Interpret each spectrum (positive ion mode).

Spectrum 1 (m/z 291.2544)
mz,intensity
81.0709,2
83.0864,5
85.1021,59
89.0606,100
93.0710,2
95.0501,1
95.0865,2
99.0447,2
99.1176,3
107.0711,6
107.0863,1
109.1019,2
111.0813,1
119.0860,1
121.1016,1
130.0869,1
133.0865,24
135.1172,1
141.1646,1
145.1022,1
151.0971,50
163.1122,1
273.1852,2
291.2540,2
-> Ion C16H35O4+, likely [M+H]+ of C16H34O4; structure open. Estimated probability 0.99. Elutes at 428 s.
Peaks:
291.2540 C16H35O4+ precursor
151.0971 C6H15O4+
107.0711 C4H11O3+
85.1021 C6H13+
83.0864 C6H11+
Ranked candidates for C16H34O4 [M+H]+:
2-[2-(2-decoxyethoxy)ethoxy]ethanol, CCCCCCCCCCOCCOCCOCCO (30%)
2-[2-[2-(8-methylnonoxy)ethoxy]ethoxy]ethanol, CC(C)CCCCCCCOCCOCCOCCO (16%)
2-[2-[2-(7-methylnonoxy)ethoxy]ethoxy]ethanol, CCC(C)CCCCCCOCCOCCOCCO (6%)
2-[2-[2-(3-methylnonoxy)ethoxy]ethoxy]ethanol, CCCCCCC(C)CCOCCOCCOCCO (6%)
not listed (42%)

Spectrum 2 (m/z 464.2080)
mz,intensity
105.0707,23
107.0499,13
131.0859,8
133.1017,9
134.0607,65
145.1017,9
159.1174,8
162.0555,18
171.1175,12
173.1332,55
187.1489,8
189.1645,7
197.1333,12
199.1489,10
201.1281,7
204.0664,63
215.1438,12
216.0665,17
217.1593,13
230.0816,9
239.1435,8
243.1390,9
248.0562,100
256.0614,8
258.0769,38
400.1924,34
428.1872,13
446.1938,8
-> Ion C27H30NO6+, likely [M+H]+ of C27H29NO6; structure open. Estimated probability 0.96. Elutes at 429 s.
Peaks:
428.1872 C27H26NO4+ (loss of 2 H2O)
400.1924 C26H26NO3+ (loss of CH2O2 + H2O)
258.0769 C14H12NO4+
256.0614 C14H10NO4+
248.0562 C12H10NO5+
243.1390 C16H19O2+
239.1435 C17H19O+
230.0816 C13H12NO3+
217.1593 C15H21O+
216.0665 C12H10NO3+
215.1438 C15H19O+
204.0664 C11H10NO3+
201.1281 C14H17O+
199.1489 C15H19+
197.1333 C15H17+
189.1645 C14H21+
187.1489 C14H19+
173.1332 C13H17+
171.1175 C13H15+
162.0555 C9H8NO2+
159.1174 C12H15+
145.1017 C11H13+
134.0607 C8H8NO+
133.1017 C10H13+
131.0859 C10H11+
107.0499 C7H7O+
105.0707 C8H9+
Ranked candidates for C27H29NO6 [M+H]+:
CC=CC1C(C(=O)c2c(O)c(-c3ccc(O)cc3)c[nH]c2=O)C=C(C)C2CCC(C(=O)O)CC21 (10%)
not listed (90%)

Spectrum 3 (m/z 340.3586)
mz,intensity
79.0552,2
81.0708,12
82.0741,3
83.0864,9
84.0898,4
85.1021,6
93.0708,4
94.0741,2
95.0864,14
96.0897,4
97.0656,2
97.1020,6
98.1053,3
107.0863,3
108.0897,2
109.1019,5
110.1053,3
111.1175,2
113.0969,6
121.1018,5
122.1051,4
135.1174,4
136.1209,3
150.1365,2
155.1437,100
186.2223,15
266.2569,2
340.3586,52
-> Ion formula C22H46NO+; adduct and structure open. Estimated probability 1.00. Elutes at 429 s.
Peaks:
340.3586 C22H46NO+ precursor
186.2223 C12H28N+
155.1437 C10H19O+
121.1018 C9H13+
113.0969 C7H13O+
109.1019 C8H13+
97.1020 C7H13+
95.0864 C7H11+
85.1021 C6H13+
83.0864 C6H11+
81.0708 C6H9+

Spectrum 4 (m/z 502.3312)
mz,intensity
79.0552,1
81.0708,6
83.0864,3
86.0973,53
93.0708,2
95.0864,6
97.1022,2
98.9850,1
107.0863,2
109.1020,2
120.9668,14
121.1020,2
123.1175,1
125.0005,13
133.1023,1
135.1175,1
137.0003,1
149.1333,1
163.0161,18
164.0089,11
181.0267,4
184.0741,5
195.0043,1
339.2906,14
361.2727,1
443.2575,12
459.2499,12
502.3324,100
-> Ion formula C26H49NO6P+; adduct and structure open. This ion alone may not settle the call. Estimated probability 0.93. Elutes at 429 s.
Peaks:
502.3324 C26H49NO6P+ precursor
443.2575 C23H40O6P+ (loss of C3H9N)
339.2906 C21H39O3+
184.0741 C5H15NO4P+
181.0267 C5H10O5P+
163.0161 C5H8O4P+
125.0005 C2H6O4P+
109.1020 C8H13+
95.0864 C7H11+
86.0973 C5H12N+
83.0864 C6H11+
81.0708 C6H9+

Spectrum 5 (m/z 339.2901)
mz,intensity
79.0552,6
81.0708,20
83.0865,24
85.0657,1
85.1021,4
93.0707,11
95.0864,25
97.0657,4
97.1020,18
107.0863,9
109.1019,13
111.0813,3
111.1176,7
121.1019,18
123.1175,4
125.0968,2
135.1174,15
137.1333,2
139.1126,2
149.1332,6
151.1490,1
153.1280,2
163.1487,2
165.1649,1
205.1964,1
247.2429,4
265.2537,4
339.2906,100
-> Ion formula C21H39O3+; adduct and structure open. Class: Glycerolipids. Estimated probability 1.00. Elutes at 430 s.
Peaks:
339.2906 C21H39O3+ precursor
265.2537 C18H33O+ (loss of C3H6O2)
247.2429 C18H31+ (loss of C3H8O3)
205.1964 C15H25+
165.1649 C12H21+
163.1487 C12H19+
153.1280 C10H17O+
151.1490 C11H19+
149.1332 C11H17+
139.1126 C9H15O+
137.1333 C10H17+
135.1174 C10H15+
125.0968 C8H13O+
123.1175 C9H15+
121.1019 C9H13+
111.1176 C8H15+
111.0813 C7H11O+
109.1019 C8H13+
107.0863 C8H11+
97.1020 C7H13+
97.0657 C6H9O+
95.0864 C7H11+
93.0707 C7H9+
85.1021 C6H13+
85.0657 C5H9O+
83.0865 C6H11+
81.0708 C6H9+
79.0552 C6H7+

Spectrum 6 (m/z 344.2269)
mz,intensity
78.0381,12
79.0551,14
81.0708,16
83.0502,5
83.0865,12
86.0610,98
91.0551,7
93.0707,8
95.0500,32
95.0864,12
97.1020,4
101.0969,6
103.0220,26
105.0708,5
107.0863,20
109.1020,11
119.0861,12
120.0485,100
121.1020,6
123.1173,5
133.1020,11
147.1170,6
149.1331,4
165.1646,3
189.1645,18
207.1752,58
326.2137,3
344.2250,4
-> Ion C18H34NO3S+, likely [M+H]+ of C18H33NO3S; structure open. Estimated probability 0.76. Elutes at 430 s.
Peaks:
344.2250 C18H34NO3S+ precursor
207.1752 C14H23O+
189.1645 C14H21+
147.1170 C11H15+
133.1020 C10H13+
123.1173 C9H15+
121.1020 C9H13+
120.0485 C4H10NOS+
119.0861 C9H11+
109.1020 C8H13+
107.0863 C8H11+
105.0708 C8H9+
103.0220 C4H7OS+
101.0969 C6H13O+
95.0864 C7H11+
95.0500 C6H7O+
93.0707 C7H9+
91.0551 C7H7+
86.0610 C4H8NO+
83.0865 C6H11+
83.0502 C5H7O+
81.0708 C6H9+
79.0551 C6H7+
78.0381 C2H8NS+

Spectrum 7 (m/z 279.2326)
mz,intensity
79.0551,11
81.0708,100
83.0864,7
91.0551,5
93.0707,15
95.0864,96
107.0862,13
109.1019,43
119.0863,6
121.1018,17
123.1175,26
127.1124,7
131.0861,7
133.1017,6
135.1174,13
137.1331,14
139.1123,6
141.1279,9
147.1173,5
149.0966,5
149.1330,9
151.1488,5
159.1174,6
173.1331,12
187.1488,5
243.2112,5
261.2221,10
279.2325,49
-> [M+H]+ of FA 18:3, C18H30O2; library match, given at the level the spectrum supports. Elutes at 432 s.
Peaks:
279.2325 C18H31O2+ precursor
261.2221 C18H29O+ (loss of H2O)
243.2112 C18H27+ (loss of 2 H2O)
151.1488 C11H19+
149.1330 C11H17+
149.0966 C10H13O+
147.1173 C11H15+
137.1331 C10H17+
135.1174 C10H15+
133.1017 C10H13+
131.0861 C10H11+
123.1175 C9H15+
121.1018 C9H13+
119.0863 C9H11+
109.1019 C8H13+
107.0862 C8H11+
95.0864 C7H11+
93.0707 C7H9+
91.0551 C7H7+
83.0864 C6H11+
81.0708 C6H9+
79.0551 C6H7+

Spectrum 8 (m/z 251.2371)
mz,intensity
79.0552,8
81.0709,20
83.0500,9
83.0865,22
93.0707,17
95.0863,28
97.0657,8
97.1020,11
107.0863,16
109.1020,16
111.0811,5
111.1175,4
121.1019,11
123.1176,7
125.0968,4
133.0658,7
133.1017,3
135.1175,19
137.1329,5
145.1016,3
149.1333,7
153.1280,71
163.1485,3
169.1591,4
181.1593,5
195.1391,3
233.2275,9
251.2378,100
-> Ion formula C17H31O+; adduct and structure open. Estimated probability 1.00. Elutes at 435 s.
Peaks:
251.2378 C17H31O+ precursor
233.2275 C17H29+ (loss of H2O)
181.1593 C12H21O+ (loss of C5H10)
169.1591 C11H21O+ (loss of C6H10)
163.1485 C12H19+ (loss of C5H12O)
153.1280 C10H17O+ (loss of C7H14)
149.1333 C11H17+
137.1329 C10H17+
135.1175 C10H15+
125.0968 C8H13O+
123.1176 C9H15+
121.1019 C9H13+
111.1175 C8H15+
111.0811 C7H11O+
109.1020 C8H13+
107.0863 C8H11+
97.1020 C7H13+
97.0657 C6H9O+
95.0863 C7H11+
93.0707 C7H9+
83.0865 C6H11+
83.0500 C5H7O+
81.0709 C6H9+
79.0552 C6H7+

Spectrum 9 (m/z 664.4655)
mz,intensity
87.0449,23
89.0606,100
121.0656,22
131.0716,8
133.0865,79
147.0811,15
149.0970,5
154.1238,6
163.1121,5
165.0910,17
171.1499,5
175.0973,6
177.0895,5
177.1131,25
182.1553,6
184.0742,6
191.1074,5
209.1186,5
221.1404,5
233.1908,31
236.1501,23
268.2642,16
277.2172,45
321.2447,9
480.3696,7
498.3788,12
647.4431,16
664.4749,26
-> Ion formula C34H66NO11+; adduct and structure open. Estimated probability 1.00. Elutes at 437 s.
Peaks:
321.2447 C20H33O3+
277.2172 C18H29O2+
268.2642 C17H34NO+
236.1501 C10H22NO5+
233.1908 C16H25O+
221.1404 C10H21O5+
209.1186 C12H17O3+
191.1074 C12H15O2+
182.1553 C11H20NO+
177.1131 C8H17O4+
175.0973 C8H15O4+
165.0910 C10H13O2+
163.1121 C11H15O+
154.1238 C9H16NO+
149.0970 C10H13O+
147.0811 C10H11O+
133.0865 C6H13O3+
131.0716 C6H11O3+
121.0656 C8H9O+
89.0606 C4H9O2+
87.0449 C4H7O2+

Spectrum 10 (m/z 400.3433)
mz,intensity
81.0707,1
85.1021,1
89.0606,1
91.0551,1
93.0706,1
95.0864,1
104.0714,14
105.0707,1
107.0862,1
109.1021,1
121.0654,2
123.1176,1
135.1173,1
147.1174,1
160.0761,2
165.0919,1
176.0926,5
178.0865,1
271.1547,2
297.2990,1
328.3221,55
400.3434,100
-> Ion formula C23H46NO4+; adduct and structure open. Estimated probability 0.99. Elutes at 438 s.
Peaks:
400.3434 C23H46NO4+ precursor
328.3221 C20H42NO2+ (loss of C3H4O2)
176.0926 C7H14NO4+
104.0714 C4H10NO2+

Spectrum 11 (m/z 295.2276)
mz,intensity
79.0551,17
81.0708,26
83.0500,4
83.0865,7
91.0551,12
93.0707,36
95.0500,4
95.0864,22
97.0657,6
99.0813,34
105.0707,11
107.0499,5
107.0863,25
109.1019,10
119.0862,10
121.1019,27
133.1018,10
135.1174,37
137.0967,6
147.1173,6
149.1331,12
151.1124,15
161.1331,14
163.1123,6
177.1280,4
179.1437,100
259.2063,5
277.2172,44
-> [M+H]+ of FA 18:3;O, C18H30O3; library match, given at the level the spectrum supports. Class: fatty acid. Elutes at 439 s.
Peaks:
277.2172 C18H29O2+ (loss of H2O)
259.2063 C18H27O+ (loss of 2 H2O)
179.1437 C12H19O+
177.1280 C12H17O+
163.1123 C11H15O+
161.1331 C12H17+
151.1124 C10H15O+
149.1331 C11H17+
147.1173 C11H15+
137.0967 C9H13O+
135.1174 C10H15+
133.1018 C10H13+
121.1019 C9H13+
119.0862 C9H11+
109.1019 C8H13+
107.0863 C8H11+
105.0707 C8H9+
99.0813 C6H11O+
97.0657 C6H9O+
95.0864 C7H11+
93.0707 C7H9+
91.0551 C7H7+
83.0865 C6H11+
81.0708 C6H9+
79.0551 C6H7+

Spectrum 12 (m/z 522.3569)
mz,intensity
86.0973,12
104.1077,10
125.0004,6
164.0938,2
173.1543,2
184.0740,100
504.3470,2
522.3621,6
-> Fragments are those of a lysophosphatidylcholine. Mass fits LPC 18:1, C26H52NO7P, as [M+H]+. Elutes at 440 s.
Peaks:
522.3621 C26H53NO7P+ precursor
184.0740 C5H15NO4P+
125.0004 C2H6O4P+
104.1077 C5H14NO+
86.0973 C5H12N+

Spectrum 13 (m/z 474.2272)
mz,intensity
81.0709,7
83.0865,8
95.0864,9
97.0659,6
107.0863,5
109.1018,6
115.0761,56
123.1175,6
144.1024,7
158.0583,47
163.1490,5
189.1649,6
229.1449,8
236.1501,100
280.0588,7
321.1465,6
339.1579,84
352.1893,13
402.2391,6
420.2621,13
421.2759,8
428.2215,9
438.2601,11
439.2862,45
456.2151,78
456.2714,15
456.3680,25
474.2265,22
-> Ion formula C27H33NNaO5+; adduct and structure open. This ion alone may not settle the call. Estimated probability 0.96. Elutes at 440 s.
Peaks:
474.2265 C27H33NNaO5+ precursor
428.2215 C26H31NNaO3+ (loss of CH2O2)
352.1893 C20H27NNaO3+
339.1579 C19H24NaO4+
321.1465 C19H22NaO3+
280.0588 C14H11NNaO4+
236.1501 C10H22NO5+
229.1449 C12H21O4+
189.1649 C14H21+
163.1490 C12H19+
158.0583 C8H9NNaO+
144.1024 C7H14NO2+
123.1175 C9H15+
115.0761 C6H11O2+
109.1018 C8H13+
107.0863 C8H11+
97.0659 C6H9O+
95.0864 C7H11+
83.0865 C6H11+
81.0709 C6H9+

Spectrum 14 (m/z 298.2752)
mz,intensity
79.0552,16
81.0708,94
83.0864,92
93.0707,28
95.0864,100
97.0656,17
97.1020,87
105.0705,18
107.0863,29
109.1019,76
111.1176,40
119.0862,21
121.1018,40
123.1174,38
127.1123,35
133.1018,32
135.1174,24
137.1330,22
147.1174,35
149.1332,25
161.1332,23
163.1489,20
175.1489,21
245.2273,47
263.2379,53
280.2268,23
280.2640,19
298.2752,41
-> Ion formula C18H36NO2+; adduct and structure open. Class: Fatty Acyls. Estimated probability 1.00. Elutes at 441 s.
Peaks:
298.2752 C18H36NO2+ precursor
280.2640 C18H34NO+ (loss of H2O)
263.2379 C18H31O+ (loss of H2O + NH3)
245.2273 C18H29+ (loss of 2 H2O + NH3)
163.1489 C12H19+
161.1332 C12H17+
149.1332 C11H17+
147.1174 C11H15+
137.1330 C10H17+
135.1174 C10H15+
133.1018 C10H13+
127.1123 C8H15O+
123.1174 C9H15+
121.1018 C9H13+
119.0862 C9H11+
111.1176 C8H15+
109.1019 C8H13+
107.0863 C8H11+
105.0705 C8H9+
97.1020 C7H13+
97.0656 C6H9O+
95.0864 C7H11+
93.0707 C7H9+
83.0864 C6H11+
81.0708 C6H9+
79.0552 C6H7+

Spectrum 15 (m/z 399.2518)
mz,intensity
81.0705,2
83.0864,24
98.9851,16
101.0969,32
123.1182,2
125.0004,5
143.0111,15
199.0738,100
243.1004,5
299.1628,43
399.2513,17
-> Level 2: Tri(butoxyethyl)phosphate | C18H39O7P | [M+H]+ | CCCCOCCOP(=O)(OCCOCCCC)OCCOCCCC. Elutes at 442 s.
Peaks:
399.2513 C18H40O7P+ precursor
299.1628 C12H28O6P+
243.1004 C8H20O6P+
199.0738 C6H16O5P+
143.0111 C2H8O5P+
125.0004 C2H6O4P+
101.0969 C6H13O+
98.9851 H4O4P+
83.0864 C6H11+

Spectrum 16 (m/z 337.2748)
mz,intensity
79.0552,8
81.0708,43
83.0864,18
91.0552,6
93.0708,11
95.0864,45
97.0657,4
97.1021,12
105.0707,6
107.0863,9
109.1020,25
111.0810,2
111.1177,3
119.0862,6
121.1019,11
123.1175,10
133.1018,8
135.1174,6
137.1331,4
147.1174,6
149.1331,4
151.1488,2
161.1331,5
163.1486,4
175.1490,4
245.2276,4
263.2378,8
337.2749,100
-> Ion formula C21H37O3+; adduct and structure open. Estimated probability 1.00. Elutes at 444 s.
Peaks:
337.2749 C21H37O3+ precursor
263.2378 C18H31O+ (loss of C3H6O2)
245.2276 C18H29+ (loss of C3H8O3)
175.1490 C13H19+
163.1486 C12H19+
161.1331 C12H17+
151.1488 C11H19+
149.1331 C11H17+
147.1174 C11H15+
137.1331 C10H17+
135.1174 C10H15+
133.1018 C10H13+
123.1175 C9H15+
121.1019 C9H13+
119.0862 C9H11+
111.1177 C8H15+
111.0810 C7H11O+
109.1020 C8H13+
107.0863 C8H11+
105.0707 C8H9+
97.1021 C7H13+
97.0657 C6H9O+
95.0864 C7H11+
93.0708 C7H9+
91.0552 C7H7+
83.0864 C6H11+
81.0708 C6H9+
79.0552 C6H7+

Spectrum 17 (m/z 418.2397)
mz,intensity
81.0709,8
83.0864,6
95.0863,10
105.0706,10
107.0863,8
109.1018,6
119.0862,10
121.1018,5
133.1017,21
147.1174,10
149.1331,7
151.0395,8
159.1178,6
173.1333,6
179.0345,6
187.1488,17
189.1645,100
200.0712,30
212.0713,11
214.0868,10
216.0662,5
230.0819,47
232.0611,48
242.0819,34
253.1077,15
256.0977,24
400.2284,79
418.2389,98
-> Ion formula C27H32NO3+; adduct and structure open. Estimated probability 0.95. Elutes at 445 s.
Peaks:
418.2389 C27H32NO3+ precursor
400.2284 C27H30NO2+ (loss of H2O)
256.0977 C15H14NO3+
242.0819 C14H12NO3+
230.0819 C13H12NO3+
216.0662 C12H10NO3+
214.0868 C13H12NO2+
212.0713 C13H10NO2+
200.0712 C12H10NO2+
189.1645 C14H21+
187.1488 C14H19+
173.1333 C13H17+
159.1178 C12H15+
151.0395 C8H7O3+
149.1331 C11H17+
147.1174 C11H15+
133.1017 C10H13+
121.1018 C9H13+
119.0862 C9H11+
109.1018 C8H13+
107.0863 C8H11+
105.0706 C8H9+
95.0863 C7H11+
83.0864 C6H11+
81.0709 C6H9+

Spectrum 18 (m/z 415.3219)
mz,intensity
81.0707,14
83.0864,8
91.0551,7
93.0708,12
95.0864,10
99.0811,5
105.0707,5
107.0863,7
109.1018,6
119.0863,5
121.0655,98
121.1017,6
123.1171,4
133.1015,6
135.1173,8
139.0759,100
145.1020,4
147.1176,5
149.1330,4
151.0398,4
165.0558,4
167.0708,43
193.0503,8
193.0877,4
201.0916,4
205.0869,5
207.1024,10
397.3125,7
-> Ion formula C27H43O3+; adduct and structure open. Estimated probability 1.00. Elutes at 447 s.
Peaks:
397.3125 C27H41O2+ (loss of H2O)
207.1024 C12H15O3+
205.0869 C12H13O3+
201.0916 C13H13O2+
167.0708 C9H11O3+
151.0398 C8H7O3+
147.1176 C11H15+
145.1020 C11H13+
139.0759 C8H11O2+
135.1173 C10H15+
133.1015 C10H13+
121.1017 C9H13+
121.0655 C8H9O+
119.0863 C9H11+
109.1018 C8H13+
107.0863 C8H11+
105.0707 C8H9+
99.0811 C6H11O+
95.0864 C7H11+
93.0708 C7H9+
91.0551 C7H7+
83.0864 C6H11+
81.0707 C6H9+

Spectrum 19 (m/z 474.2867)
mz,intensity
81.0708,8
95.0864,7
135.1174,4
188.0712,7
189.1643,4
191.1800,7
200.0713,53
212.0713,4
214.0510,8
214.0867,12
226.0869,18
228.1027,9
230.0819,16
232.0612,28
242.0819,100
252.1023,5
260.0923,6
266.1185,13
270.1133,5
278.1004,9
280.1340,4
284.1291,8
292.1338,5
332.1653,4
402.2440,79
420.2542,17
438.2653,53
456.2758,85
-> Ion formula C27H40NO6+; adduct and structure open. Class: Prenol lipids. Estimated probability 1.00. Elutes at 447 s.
Peaks:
456.2758 C27H38NO5+ (loss of H2O)
438.2653 C27H36NO4+ (loss of 2 H2O)
420.2542 C27H34NO3+ (loss of 3 H2O)
402.2440 C27H32NO2+ (loss of H8O4)
284.1291 C17H18NO3+
270.1133 C16H16NO3+
260.0923 C14H14NO4+
252.1023 C16H14NO2+
242.0819 C14H12NO3+
232.0612 C12H10NO4+
230.0819 C13H12NO3+
228.1027 C14H14NO2+
226.0869 C14H12NO2+
214.0867 C13H12NO2+
214.0510 C12H8NO3+
212.0713 C13H10NO2+
200.0713 C12H10NO2+
191.1800 C14H23+
189.1643 C14H21+
188.0712 C11H10NO2+
135.1174 C10H15+
95.0864 C7H11+
81.0708 C6H9+

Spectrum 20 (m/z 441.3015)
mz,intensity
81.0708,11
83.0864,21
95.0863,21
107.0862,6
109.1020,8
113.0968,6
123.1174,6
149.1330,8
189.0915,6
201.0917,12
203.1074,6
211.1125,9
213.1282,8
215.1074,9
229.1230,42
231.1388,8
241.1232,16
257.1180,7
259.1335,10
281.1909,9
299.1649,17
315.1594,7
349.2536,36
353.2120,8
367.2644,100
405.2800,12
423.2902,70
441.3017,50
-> Ion formula C28H41O4+; adduct and structure open. Estimated probability 0.99. Elutes at 449 s.
Peaks:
441.3017 C28H41O4+ precursor
423.2902 C28H39O3+ (loss of H2O)
405.2800 C28H37O2+ (loss of 2 H2O)
367.2644 C25H35O2+ (loss of C3H6O2)
353.2120 C23H29O3+ (loss of C5H12O)
349.2536 C25H33O+ (loss of C3H8O3)
299.1649 C19H23O3+
281.1909 C20H25O+
259.1335 C16H19O3+
257.1180 C16H17O3+
241.1232 C16H17O2+
231.1388 C15H19O2+
229.1230 C15H17O2+
215.1074 C14H15O2+
213.1282 C15H17O+
211.1125 C15H15O+
203.1074 C13H15O2+
201.0917 C13H13O2+
189.0915 C12H13O2+
149.1330 C11H17+
123.1174 C9H15+
113.0968 C7H13O+
109.1020 C8H13+
107.0862 C8H11+
95.0863 C7H11+
83.0864 C6H11+
81.0708 C6H9+

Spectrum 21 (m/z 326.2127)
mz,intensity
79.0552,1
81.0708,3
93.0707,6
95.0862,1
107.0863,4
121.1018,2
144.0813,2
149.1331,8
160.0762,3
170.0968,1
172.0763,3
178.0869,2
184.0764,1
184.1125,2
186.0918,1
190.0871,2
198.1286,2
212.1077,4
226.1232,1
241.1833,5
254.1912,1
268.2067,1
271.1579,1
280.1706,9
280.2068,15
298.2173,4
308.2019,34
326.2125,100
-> Ion C21H28NO2+, likely [M+H]+ of C21H27NO2; structure open. Estimated probability 0.89. Elutes at 449 s.
Peaks:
326.2125 C21H28NO2+ precursor
308.2019 C21H26NO+ (loss of H2O)
298.2173 C20H28NO+ (loss of CO)
280.2068 C20H26N+ (loss of CH2O2)
280.1706 C19H22NO+ (loss of C2H6O)
241.1833 C17H23N+•
226.1232 C15H16NO+
212.1077 C14H14NO+
198.1286 C14H16N+
190.0871 C11H12NO2+
184.1125 C13H14N+
178.0869 C10H12NO2+
172.0763 C11H10NO+
160.0762 C10H10NO+
149.1331 C11H17+
144.0813 C10H10N+
121.1018 C9H13+
107.0863 C8H11+
93.0707 C7H9+
81.0708 C6H9+

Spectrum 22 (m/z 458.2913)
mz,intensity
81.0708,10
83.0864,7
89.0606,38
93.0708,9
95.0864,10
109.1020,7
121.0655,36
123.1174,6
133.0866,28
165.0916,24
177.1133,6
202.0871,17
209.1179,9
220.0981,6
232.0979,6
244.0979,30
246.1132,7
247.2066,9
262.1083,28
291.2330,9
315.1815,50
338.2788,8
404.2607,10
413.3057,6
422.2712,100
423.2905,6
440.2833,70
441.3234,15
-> Ion formula C27H40NO5+; adduct and structure open. Estimated probability 0.93. Elutes at 449 s.
Peaks:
440.2833 C27H38NO4+ (loss of H2O)
422.2712 C27H36NO3+ (loss of 2 H2O)
404.2607 C27H34NO2+ (loss of 3 H2O)
291.2330 C19H31O2+
262.1083 C14H16NO4+
247.2066 C17H27O+
246.1132 C14H16NO3+
244.0979 C14H14NO3+
232.0979 C13H14NO3+
220.0981 C12H14NO3+
209.1179 C12H17O3+
202.0871 C12H12NO2+
165.0916 C10H13O2+
123.1174 C9H15+
121.0655 C8H9O+
109.1020 C8H13+
95.0864 C7H11+
93.0708 C7H9+
83.0864 C6H11+
81.0708 C6H9+

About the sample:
Listed for the study as a whole: Epicoccum, Bacillus
Acquired on: Q Exactive
Preparation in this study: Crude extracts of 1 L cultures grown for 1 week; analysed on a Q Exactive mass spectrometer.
This injection: setting: light; time: 1 week; material: crude extract of culture
Data set: Florida Citrus Strains crude extracts - 02212020
